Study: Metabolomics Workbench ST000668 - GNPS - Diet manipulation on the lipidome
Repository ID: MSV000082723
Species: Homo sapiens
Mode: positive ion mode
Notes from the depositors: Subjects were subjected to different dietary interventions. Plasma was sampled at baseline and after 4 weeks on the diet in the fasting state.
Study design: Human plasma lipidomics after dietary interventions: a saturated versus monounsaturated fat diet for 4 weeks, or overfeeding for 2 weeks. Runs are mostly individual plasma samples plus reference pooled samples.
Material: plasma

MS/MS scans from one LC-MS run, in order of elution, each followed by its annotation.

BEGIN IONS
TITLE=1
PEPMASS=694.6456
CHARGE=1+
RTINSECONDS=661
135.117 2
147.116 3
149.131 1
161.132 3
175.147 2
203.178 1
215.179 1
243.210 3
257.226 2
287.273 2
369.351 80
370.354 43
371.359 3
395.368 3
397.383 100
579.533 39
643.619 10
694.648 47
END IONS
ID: The ion is C47H84NO2+. Estimated probability 1.00.
Assigned peaks: 694.648: C47H84NO2+ precursor; 579.533: C40H69NO+•; 397.383: C29H49+; 369.351: C27H45+

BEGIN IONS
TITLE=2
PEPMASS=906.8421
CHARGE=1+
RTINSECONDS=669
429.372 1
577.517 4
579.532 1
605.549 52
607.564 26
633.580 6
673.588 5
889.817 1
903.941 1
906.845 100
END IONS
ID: [M+NH4]+ of TG 54:1, C57H108O6 (rule-based lipid annotation).
Assigned peaks: 906.845: C57H112NO6+ precursor; 633.580: C41H77O4+; 607.564: C39H75O4+; 605.549: C39H73O4+; 577.517: C37H69O4+

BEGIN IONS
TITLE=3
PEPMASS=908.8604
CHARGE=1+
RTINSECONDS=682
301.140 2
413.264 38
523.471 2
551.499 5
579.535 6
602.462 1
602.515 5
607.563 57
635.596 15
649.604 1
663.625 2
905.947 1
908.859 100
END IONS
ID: triacylglycerol; TG 54:0; C57H110O6; [M+NH4]+.
Assigned peaks: 908.859: C57H114NO6+ precursor; 663.625: C43H83O4+; 635.596: C41H79O4+; 607.563: C39H75O4+; 579.535: C37H71O4+; 551.499: C35H67O4+

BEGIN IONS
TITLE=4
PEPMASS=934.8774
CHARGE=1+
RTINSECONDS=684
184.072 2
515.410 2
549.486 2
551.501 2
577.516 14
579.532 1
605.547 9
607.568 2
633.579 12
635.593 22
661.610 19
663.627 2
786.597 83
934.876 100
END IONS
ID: triacylglycerol; TG 56:1; C59H112O6; [M+NH4]+.
Assigned peaks: 934.876: C59H116NO6+ precursor; 661.610: C43H81O4+; 635.593: C41H79O4+; 633.579: C41H77O4+; 605.547: C39H73O4+; 577.516: C37H69O4+

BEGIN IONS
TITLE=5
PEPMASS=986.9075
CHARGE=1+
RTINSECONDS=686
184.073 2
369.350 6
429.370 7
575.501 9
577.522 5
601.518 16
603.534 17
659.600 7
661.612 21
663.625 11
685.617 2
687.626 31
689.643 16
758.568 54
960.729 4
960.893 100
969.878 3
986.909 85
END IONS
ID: The ion is C63H120NO6+. Estimated probability 0.99.
Assigned peaks: 986.909: C63H120NO6+ precursor; 960.893: C61H118NO6+ (C2H2 lost); 689.643: C45H85O4+; 687.626: C45H83O4+; 663.625: C43H83O4+; 661.612: C43H81O4+; 659.600: C43H79O4+; 603.534: C39H71O4+; 601.518: C39H69O4+; 577.522: C37H69O4+; 575.501: C37H67O4+; 429.370: C29H49O2+; 369.350: C27H45+

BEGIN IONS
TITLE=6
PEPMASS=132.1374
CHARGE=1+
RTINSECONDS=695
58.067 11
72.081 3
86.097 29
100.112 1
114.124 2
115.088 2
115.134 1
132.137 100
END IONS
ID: Ion C7H18NO+, likely [M+H]+ of C7H17NO; structure open. Estimated probability 0.91.
Assigned peaks: 132.137: C7H18NO+ precursor; 86.097: C5H12N+ (C2H6O lost); 72.081: C4H10N+ (C3H8O lost)

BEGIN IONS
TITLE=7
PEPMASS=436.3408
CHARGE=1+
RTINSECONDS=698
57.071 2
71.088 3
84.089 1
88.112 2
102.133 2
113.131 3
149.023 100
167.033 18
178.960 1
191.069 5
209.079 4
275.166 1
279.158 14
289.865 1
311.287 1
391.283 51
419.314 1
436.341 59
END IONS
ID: The ion is C26H46NO4+. Estimated probability 1.00.
Assigned peaks: 436.341: C26H46NO4+ precursor; 391.283: C24H39O4+ (C2H7N lost); 279.158: C16H23O4+; 209.079: C11H13O4+; 191.069: C11H11O3+; 167.033: C8H7O4+; 149.023: C8H5O3+
